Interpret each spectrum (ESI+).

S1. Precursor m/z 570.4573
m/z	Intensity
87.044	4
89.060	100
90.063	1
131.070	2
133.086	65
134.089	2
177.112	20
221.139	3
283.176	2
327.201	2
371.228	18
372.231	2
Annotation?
Assigned ions: 371.228 C16H35O9+, 177.112 C8H17O4+, 133.086 C6H13O3+, 89.060 C4H9O2+. Ion C29H64NO9+, likely [M+NH4]+ of C29H60O9; structure open. Class: Organooxygen compounds. Eluted at 7.4 min.
Ranked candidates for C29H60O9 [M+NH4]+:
CCCCCCCCCCCC(C)OCCOCCOCCOCCOCCOCCOCCOCCO 26%
CCCCCCCCCCCCCOCCOCCOCCOCCOCCOCCOCCOCCO 14%
CCCCCCCCCCC(CC)OCCOCCOCCOCCOCCOCCOCCOCCO (in silico) 4%
CCCCCCC(CCCCCC)OCCOCCOCCOCCOCCOCCOCCOCCO (in silico) 3%
not listed 53%

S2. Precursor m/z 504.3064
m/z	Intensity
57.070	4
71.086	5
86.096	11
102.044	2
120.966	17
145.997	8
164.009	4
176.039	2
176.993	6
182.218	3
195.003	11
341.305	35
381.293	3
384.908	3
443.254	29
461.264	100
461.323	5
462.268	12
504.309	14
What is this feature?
Main product ions: 461.264 C21H43NaO7P+, 443.254 C21H41NaO6P+, 341.305 C21H41O3+, 195.003 C3H9NaO6P+. LPE 18:0, C23H48NO7P, [M+Na]+ (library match). Branching and the place of the chain on the backbone are not determined. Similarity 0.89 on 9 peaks. Eluted at 6.8 min.

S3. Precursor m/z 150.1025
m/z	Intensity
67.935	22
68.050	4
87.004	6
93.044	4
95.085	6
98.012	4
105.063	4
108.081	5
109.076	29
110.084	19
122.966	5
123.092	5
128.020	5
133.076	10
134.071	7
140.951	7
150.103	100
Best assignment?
Composition C8H12N3+; not identified further. Eluted at 7.6 min.

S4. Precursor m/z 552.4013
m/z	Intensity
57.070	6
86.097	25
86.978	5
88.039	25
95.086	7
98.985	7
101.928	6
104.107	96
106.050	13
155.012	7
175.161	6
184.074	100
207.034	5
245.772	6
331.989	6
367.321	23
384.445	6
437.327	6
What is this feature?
[M+H]+ of LPC 20:0, C28H58NO7P (rule-based lipid annotation). Eluted at 7.5 min.

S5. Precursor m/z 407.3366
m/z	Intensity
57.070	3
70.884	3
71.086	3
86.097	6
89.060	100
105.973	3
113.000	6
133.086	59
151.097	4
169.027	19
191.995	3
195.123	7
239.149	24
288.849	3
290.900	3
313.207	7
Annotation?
Main product ions: 239.149 C10H23O6+, 195.123 C8H19O5+. Level 3: C22H46O6 | [M+H]+ | Laureth-5 or isomer | C(CCCCC)CCCCCCOCCOCCOCCOCCOCCO Chain isomers are possible. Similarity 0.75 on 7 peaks. Eluted at 7.0 min.

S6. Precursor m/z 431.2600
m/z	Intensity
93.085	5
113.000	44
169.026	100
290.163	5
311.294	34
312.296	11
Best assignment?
No annotation. Eluted at 7.0 min.

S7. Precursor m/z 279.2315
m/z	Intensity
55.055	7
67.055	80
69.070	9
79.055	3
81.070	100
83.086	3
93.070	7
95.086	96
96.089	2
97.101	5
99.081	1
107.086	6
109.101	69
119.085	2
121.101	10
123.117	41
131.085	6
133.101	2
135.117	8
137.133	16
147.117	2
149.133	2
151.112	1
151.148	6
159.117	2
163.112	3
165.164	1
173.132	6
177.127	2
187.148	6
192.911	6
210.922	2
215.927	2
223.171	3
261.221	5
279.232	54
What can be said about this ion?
Composition C18H31O2+; not identified further. Class: Fatty Acyls. Eluted at 7.5 min.

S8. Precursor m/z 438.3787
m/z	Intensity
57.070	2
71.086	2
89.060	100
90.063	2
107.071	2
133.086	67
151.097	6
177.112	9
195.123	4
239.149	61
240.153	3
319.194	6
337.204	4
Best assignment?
Ion C23H52NO6+, likely [M+NH4]+ of C23H48O6; structure open. Eluted at 7.4 min.
Ranked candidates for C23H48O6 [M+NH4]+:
2-[2-[2-[2-(2-tridecoxyethoxy)ethoxy]ethoxy]ethoxy]ethanol, CCCCCCCCCCCCCOCCOCCOCCOCCOCCO 14%
CCCCCCCCCCCC(C)OCCOCCOCCOCCOCCO (in silico) 9%
CCCCCCCC(CCCCC)OCCOCCOCCOCCOCCO 3%
not listed 74%

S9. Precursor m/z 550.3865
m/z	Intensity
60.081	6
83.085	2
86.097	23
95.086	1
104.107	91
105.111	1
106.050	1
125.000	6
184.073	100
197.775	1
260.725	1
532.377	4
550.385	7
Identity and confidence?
Peaks explained: 184.073 C5H15NO4P+, 125.000 C2H6O4P+, 104.107 C5H14NO+, 86.097 C5H12N+, 60.081 C3H10N+. LPC 20:1, C28H56NO7P, [M+H]+; lysophosphatidylcholine by its class-specific fragments. Eluted at 7.0 min.

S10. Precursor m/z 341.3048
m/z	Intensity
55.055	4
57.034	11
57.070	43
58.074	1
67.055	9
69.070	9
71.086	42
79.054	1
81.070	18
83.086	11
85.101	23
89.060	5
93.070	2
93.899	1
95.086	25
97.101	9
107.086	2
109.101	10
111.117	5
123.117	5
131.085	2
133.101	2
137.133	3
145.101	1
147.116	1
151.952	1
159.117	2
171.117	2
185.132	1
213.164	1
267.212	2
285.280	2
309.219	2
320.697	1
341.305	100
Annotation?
Main product ions: 95.086 C7H11+, 71.086 C5H11+, 57.070 C4H9+. Composition C21H41O3+; not identified further. Eluted at 7.1 min.

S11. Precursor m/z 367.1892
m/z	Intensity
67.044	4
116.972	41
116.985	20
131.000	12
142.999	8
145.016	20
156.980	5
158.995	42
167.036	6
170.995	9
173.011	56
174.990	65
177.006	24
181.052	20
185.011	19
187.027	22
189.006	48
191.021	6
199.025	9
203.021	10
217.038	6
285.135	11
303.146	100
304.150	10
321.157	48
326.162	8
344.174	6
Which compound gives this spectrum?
Not annotated. Eluted at 7.5 min.

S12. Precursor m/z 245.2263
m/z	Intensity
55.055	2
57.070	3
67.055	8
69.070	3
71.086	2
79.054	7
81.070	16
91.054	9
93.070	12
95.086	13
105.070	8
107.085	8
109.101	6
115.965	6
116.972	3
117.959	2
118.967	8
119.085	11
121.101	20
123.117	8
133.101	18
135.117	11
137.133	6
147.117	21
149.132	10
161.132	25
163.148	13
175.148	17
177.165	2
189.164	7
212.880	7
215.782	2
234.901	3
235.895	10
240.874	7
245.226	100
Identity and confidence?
Composition C18H29+; not identified further. Eluted at 7.4 min.

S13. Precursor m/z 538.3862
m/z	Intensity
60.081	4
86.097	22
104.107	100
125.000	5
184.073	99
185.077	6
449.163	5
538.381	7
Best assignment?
Fragments are those of a lysophosphatidylcholine. Mass fits LPC 19:0, C27H56NO7P, as [M+H]+. Eluted at 7.2 min.

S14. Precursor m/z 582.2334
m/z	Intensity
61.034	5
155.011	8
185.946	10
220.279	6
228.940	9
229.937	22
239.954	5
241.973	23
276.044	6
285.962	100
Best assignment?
Unknown. Eluted at 7.2 min.

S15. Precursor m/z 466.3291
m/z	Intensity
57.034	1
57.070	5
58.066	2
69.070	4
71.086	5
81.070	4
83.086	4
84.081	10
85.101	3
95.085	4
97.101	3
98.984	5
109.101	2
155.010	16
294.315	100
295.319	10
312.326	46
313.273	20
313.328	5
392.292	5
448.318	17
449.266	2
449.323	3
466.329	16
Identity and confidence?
Ion C23H49NO6P+, likely [M+H]+ of C23H48NO6P; structure open. Eluted at 7.0 min.
Ranked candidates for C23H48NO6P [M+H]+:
CCCCCCCCC=CCCCCCCCCNCCOP(=O)(O)OCC(O)CO (in silico) 9%
not listed 91%

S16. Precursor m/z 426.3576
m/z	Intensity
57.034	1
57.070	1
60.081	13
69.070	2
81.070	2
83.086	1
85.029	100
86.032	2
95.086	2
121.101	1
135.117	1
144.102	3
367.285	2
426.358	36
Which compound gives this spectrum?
Main product ions: 85.029 C4H5O2+, 60.081 C3H10N+. Composition C25H48NO4+; not identified further. Eluted at 6.8 min.

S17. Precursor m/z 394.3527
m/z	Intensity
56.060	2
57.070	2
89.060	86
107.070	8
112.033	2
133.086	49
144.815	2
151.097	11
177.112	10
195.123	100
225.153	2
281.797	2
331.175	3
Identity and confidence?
Ion C21H48NO5+, likely [M+NH4]+ of C21H44O5; structure open. Eluted at 7.4 min.
Ranked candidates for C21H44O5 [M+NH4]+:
2-[2-[2-(2-tridecoxyethoxy)ethoxy]ethoxy]ethanol, CCCCCCCCCCCCCOCCOCCOCCOCCO 13%
2-[2-[2-(2-tridecan-7-yloxyethoxy)ethoxy]ethoxy]ethanol, CCCCCCC(CCCCCC)OCCOCCOCCOCCO 6%
CCCCCCCCCCCC(C)OCCOCCOCCOCCO (in silico) 4%
not listed 77%

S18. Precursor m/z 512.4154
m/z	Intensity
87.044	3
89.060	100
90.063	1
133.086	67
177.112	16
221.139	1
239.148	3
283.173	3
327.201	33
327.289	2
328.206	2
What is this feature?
Peaks explained: 327.201 C14H31O8+, 133.086 C6H13O3+, 89.060 C4H9O2+. Ion C26H58NO8+, likely [M+NH4]+ of C26H54O8; structure open. Eluted at 7.0 min.
Ranked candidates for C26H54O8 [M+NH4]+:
Dodecylheptaglycol, CCCCCCCCCCCCOCCOCCOCCOCCOCCOCCOCCO 30%
CCCCCCCCCCC(C)OCCOCCOCCOCCOCCOCCOCCO (in silico) 5%
not listed 65%

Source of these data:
Sample origin: Mus musculus
MS platform: Q Exactive
Preparation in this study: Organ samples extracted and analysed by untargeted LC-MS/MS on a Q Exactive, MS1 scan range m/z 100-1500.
Material: lung
Sex: female
Project: ABX 3D Mouse Plates 22-28
Keywords: 3DMouse
